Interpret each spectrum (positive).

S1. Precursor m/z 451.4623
451.4626 100 C29H59N2O+ (precursor)
268.2998 31 C18H38N+ (loss of C11H21NO)
158.1900 25 C10H24N+
269.3016 11
57.0710 7
71.0860 6 C5H11+
85.1014 5 C6H13+
240.2684 3 C16H34N+
111.1160 3 C8H15+
97.1002 3 C7H13+
186.2220 2 C12H28N+
241.2724 2
83.0860 2 C6H11+
159.1936 2
Ion C29H59N2O+, likely [M+H]+ of C29H58N2O; structure open. Eluted at 640 s.
Ranked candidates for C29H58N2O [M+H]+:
CCCCCCCCC=CCCCCCCCCNC(=O)NCCCCCCCCCC (in silico) (22%)
none of these (78%)

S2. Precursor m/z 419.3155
57.0703 100 C4H9+
149.0227 66 C8H5O3+
121.0270 63
93.0339 46 C6H5O+
65.0389 21 C5H5+
71.0861 19 C5H11+
94.0361 14
56.0574 12
185.0390 11
122.0312 7
154.0770 7
150.0264 7
151.0302 6
158.1045 6
Level 2: Diisononyl phthalate | C26H42O4 | [M+H]+ | CC(C)CCCCCCOC(=O)c1ccccc1C(=O)OCCCCCCC(C)C No standard was run, so an isomer is possible. Eluted at 611 s.

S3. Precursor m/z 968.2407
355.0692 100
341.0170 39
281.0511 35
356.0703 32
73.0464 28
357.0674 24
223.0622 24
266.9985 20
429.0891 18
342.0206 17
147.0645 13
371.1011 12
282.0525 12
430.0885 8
Unassigned. Eluted at 646 s.

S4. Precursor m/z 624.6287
57.0700 100 C4H9+
70.0652 92 C4H8N+
88.0756 71 C4H10NO+
340.3583 39 C22H46NO+
102.0909 34 C5H12NO+
311.2931 34 C20H39O2+
83.0863 24 C6H11+
312.2961 16
358.3671 16 C22H48NO2+
85.1026 13
55.0545 11 C4H7+
72.0886 10
123.1159 10 C9H15+
71.0864 10 C5H11+
The ion is C40H82NO3+. Eluted at 646 s.
Ranked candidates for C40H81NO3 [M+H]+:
2-[2-hydroxyethyl(octadecyl)amino]ethyl octadecanoate, CCCCCCCCCCCCCCCCCCN(CCO)CCOC(=O)CCCCCCCCCCCCCCCCC (48%)
none of these (52%)

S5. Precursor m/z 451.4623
55.0549 100 C4H7+
57.0701 53 C4H9+
69.0694 28 C5H9+
83.0855 7 C6H11+
67.0544 7 C5H7+
56.0568 6
158.1879 5
70.0728 5
68.0487 4
134.0950 4
71.0843 3
The ion is C29H59N2O+. Eluted at 644 s.

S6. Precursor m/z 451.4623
55.0548 100 C4H7+
57.0701 81 C4H9+
69.0698 44 C5H9+
56.0582 14
85.1006 13 C6H13+
83.0853 12 C6H11+
58.0742 10
71.0858 8 C5H11+
58.0651 7 C3H8N+
270.2236 5
95.0853 4 C7H11+
133.0656 4
84.0811 4 C5H10N+
70.0715 3
Ion C29H59N2O+, likely [M+H]+ of C29H58N2O; structure open. Eluted at 647 s.
Ranked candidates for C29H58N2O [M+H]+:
CCCCCCCCC=CCCCCCCCCNC(=O)NCCCCCCCCCC (in silico) (20%)
none of these (80%)

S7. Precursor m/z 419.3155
149.0232 100 C8H5O3+
57.0702 51 C4H9+
71.0855 49 C5H11+
85.1006 14 C6H13+
121.0274 14 C7H5O2+
150.0264 10
65.0388 8
58.0741 8
86.1046 8
83.0863 7
151.1478 7
74.0977 6
97.0632 6
97.1004 4
C26H42O4, [M+H]+: Diisononyl phthalate or an isomer (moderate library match). CC(C)CCCCCCOC(=O)c1ccccc1C(=O)OCCCCCCC(C)C. Eluted at 607 s.

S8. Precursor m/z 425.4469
425.4463 100 C27H57N2O+ (precursor)
130.1592 54 C8H20N+
57.0701 18 C4H9+
214.2526 10 C14H32N+
186.2216 10 C12H28N+
187.2255 5
100.0753 5 C5H10NO+
85.1017 4 C6H13+
341.0177 3
156.1375 3 C9H18NO+
131.1624 3
69.0683 3
203.1798 3 C15H23+
71.0865 3
Ion C27H57N2O+, likely [M+H]+ of C27H56N2O; structure open. Likely class: Organic carbonic acids and derivatives. Eluted at 647 s.
Ranked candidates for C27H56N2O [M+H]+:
1-dodecyl-3-tetradecylurea, CCCCCCCCCCCCCCNC(=O)NCCCCCCCCCCCC (13%)
1-octadecyl-3-octylurea, CCCCCCCCCCCCCCCCCCNC(=O)NCCCCCCCC (7%)
none of these (80%)

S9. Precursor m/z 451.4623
55.0547 100 C4H7+
57.0709 44
69.0702 36 C5H9+
71.0845 23 C5H11+
56.0571 20
132.0820 12
68.0567 10
83.0857 9 C6H11+
73.0272 3
411.9006 2
The ion is C29H59N2O+. Eluted at 651 s.

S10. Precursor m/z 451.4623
451.4615 100 C29H59N2O+ (precursor)
268.2999 31 C18H38N+ (loss of C11H21NO)
158.1900 22 C10H24N+
269.3019 9
97.1011 8 C7H13+
159.1937 7
240.2664 5
71.0854 4 C5H11+
57.0690 4 C4H9+
89.0595 3
186.2204 3 C12H28N+
69.0692 2 C5H9+
85.1011 2 C6H13+
270.3095 1
Ion C29H59N2O+, likely [M+H]+ of C29H58N2O; structure open. Eluted at 644 s.
Ranked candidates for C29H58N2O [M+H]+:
CCCCCCCCC=CCCCCCCCCNC(=O)NCCCCCCCCCC (in silico) (22%)
none of these (78%)

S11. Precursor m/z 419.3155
57.0705 100 C4H9+
149.0233 86 C8H5O3+
121.0278 69 C7H5O2+
65.0389 57 C5H5+
93.0331 21 C6H5O+
71.0852 19 C5H11+
59.9893 11
55.0546 8
150.0252 7
254.0553 7
187.0531 6
94.0381 5
165.0528 3
185.0387 3
Diisononyl phthalate, C26H42O4, [M+H]+, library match (level 2). SMILES CC(C)CCCCCCOC(=O)c1ccccc1C(=O)OCCCCCCC(C)C Stereochemistry is not determined. Eluted at 607 s.

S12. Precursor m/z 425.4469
425.4473 100 C27H57N2O+ (precursor)
130.1590 12 C8H20N+
57.0699 9 C4H9+
186.2220 9 C12H28N+
214.2534 6 C14H32N+
270.3150 6 C18H40N+ (loss of C9H17NO)
85.1009 4 C6H13+
71.0855 4 C5H11+
242.2808 2
187.2256 2
131.1602 2
89.0595 1
341.0175 1
158.1920 1
Ion C27H57N2O+, likely [M+H]+ of C27H56N2O; structure open. Likely class: Organic carbonic acids and derivatives. Eluted at 641 s.
Ranked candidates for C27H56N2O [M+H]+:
1-dodecyl-3-tetradecylurea, CCCCCCCCCCCCCCNC(=O)NCCCCCCCCCCCC (13%)
1-octadecyl-3-octylurea, CCCCCCCCCCCCCCCCCCNC(=O)NCCCCCCCC (7%)
none of these (80%)

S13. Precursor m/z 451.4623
55.0547 100 C4H7+
57.0701 86 C4H9+
69.0687 17
83.0844 11 C6H11+
67.0546 10 C5H7+
70.0744 8
132.0549 5
85.1023 4
58.0711 4
303.8070 4
Ion C29H59N2O+, likely [M+H]+ of C29H58N2O; structure open. Eluted at 642 s.
Ranked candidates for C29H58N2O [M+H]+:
CCCCCCCCC=CCCCCCCCCNC(=O)NCCCCCCCCCC (in silico) (20%)
none of these (80%)

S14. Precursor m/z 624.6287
57.0699 100 C4H9+
88.0753 49 C4H10NO+
70.0654 32 C4H8N+
311.2931 32 C20H39O2+
102.0915 16 C5H12NO+
340.3586 12 C22H46NO+
83.0858 11 C6H11+
71.0857 10 C5H11+
341.3571 9
312.2951 6
67.0531 5
55.0542 5 C4H7+
84.0786 5
86.0943 4
The ion is C40H82NO3+. Eluted at 657 s.
Ranked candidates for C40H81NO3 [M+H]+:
2-[2-hydroxyethyl(octadecyl)amino]ethyl octadecanoate, CCCCCCCCCCCCCCCCCCN(CCO)CCOC(=O)CCCCCCCCCCCCCCCCC (48%)
none of these (52%)

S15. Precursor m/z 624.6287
57.0705 100 C4H9+
88.0758 70 C4H10NO+
311.2946 57 C20H39O2+
102.0902 46 C5H12NO+
69.0703 46 C5H9+
70.0650 43 C4H8N+
340.3569 34 C22H46NO+
71.0862 31 C5H11+
58.0732 25
312.2976 18
358.3657 17 C22H48NO2+
83.0866 15
55.0550 12 C4H7+
175.1493 11
The ion is C40H82NO3+. Likely class: Fatty Acyls. Eluted at 656 s.
Ranked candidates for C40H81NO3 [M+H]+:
2-[2-hydroxyethyl(octadecyl)amino]ethyl octadecanoate, CCCCCCCCCCCCCCCCCCN(CCO)CCOC(=O)CCCCCCCCCCCCCCCCC (48%)
none of these (52%)

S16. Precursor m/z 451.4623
69.0699 100 C5H9+
57.0697 88 C4H9+
83.0860 64 C6H11+
55.0548 60 C4H7+
97.1006 43 C7H13+
71.0844 32 C5H11+
85.1012 17 C6H13+
158.1894 16 C10H24N+
70.0733 15
269.3003 14
84.0875 14
268.2970 12
156.1749 12 C10H22N+
58.0732 10
Ion C29H59N2O+, likely [M+H]+ of C29H58N2O; structure open. Eluted at 650 s.
Ranked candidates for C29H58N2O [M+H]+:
CCCCCCCCC=CCCCCCCCCNC(=O)NCCCCCCCCCC (in silico) (20%)
none of these (80%)

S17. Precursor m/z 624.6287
57.0699 100 C4H9+
70.0649 83 C4H8N+
88.0755 74 C4H10NO+
311.2932 58 C20H39O2+
71.0852 57 C5H11+
55.0539 52 C4H7+
102.0905 42 C5H12NO+
312.2969 40
340.3568 27 C22H46NO+
358.3667 22 C22H48NO2+
62.0587 15
108.0905 13
282.8595 12
83.0854 12 C6H11+
The ion is C40H82NO3+. Eluted at 658 s.
Ranked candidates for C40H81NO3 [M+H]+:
2-[2-hydroxyethyl(octadecyl)amino]ethyl octadecanoate, CCCCCCCCCCCCCCCCCCN(CCO)CCOC(=O)CCCCCCCCCCCCCCCCC (48%)
none of these (52%)

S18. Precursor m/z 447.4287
447.4282 100 C27H56N2NaO+ (precursor)
268.2996 50 C18H38N+ (loss of C9H18NNaO)
158.1893 26 C10H24N+
240.2679 15 C16H34N+
75.0507 11
69.0695 9 C5H9+
97.0988 8
186.2228 3
343.0209 1
Ion C27H56N2NaO+, likely [M+Na]+ of C27H56N2O; structure open. Likely class: Organic carbonic acids and derivatives. Another ion of the same compound would help confirm this. Eluted at 638 s.

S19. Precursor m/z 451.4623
55.0550 100 C4H7+
57.0701 73 C4H9+
69.0705 48 C5H9+
83.0853 12 C6H11+
71.0855 11 C5H11+
56.0577 6
61.0398 6
58.0733 6
53.0393 3
72.0899 2
The ion is C29H59N2O+. Eluted at 640 s.

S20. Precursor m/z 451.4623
69.0698 100 C5H9+
57.0704 84 C4H9+
55.0545 83 C4H7+
83.0851 37 C6H11+
71.0852 34 C5H11+
97.1006 26 C7H13+
85.1011 15 C6H13+
268.2997 10 C18H38N+ (loss of C11H21NO)
158.1889 10
159.1933 9
269.3002 8
72.0892 8
56.0573 7
84.0886 6
Ion C29H59N2O+, likely [M+H]+ of C29H58N2O; structure open. Eluted at 641 s.
Ranked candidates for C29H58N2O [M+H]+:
CCCCCCCCC=CCCCCCCCCNC(=O)NCCCCCCCCCC (in silico) (20%)
none of these (80%)

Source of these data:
Organism or sample type: Tunicata
Mass spectrometer: 6545 Q-TOF LC/MS
Preparation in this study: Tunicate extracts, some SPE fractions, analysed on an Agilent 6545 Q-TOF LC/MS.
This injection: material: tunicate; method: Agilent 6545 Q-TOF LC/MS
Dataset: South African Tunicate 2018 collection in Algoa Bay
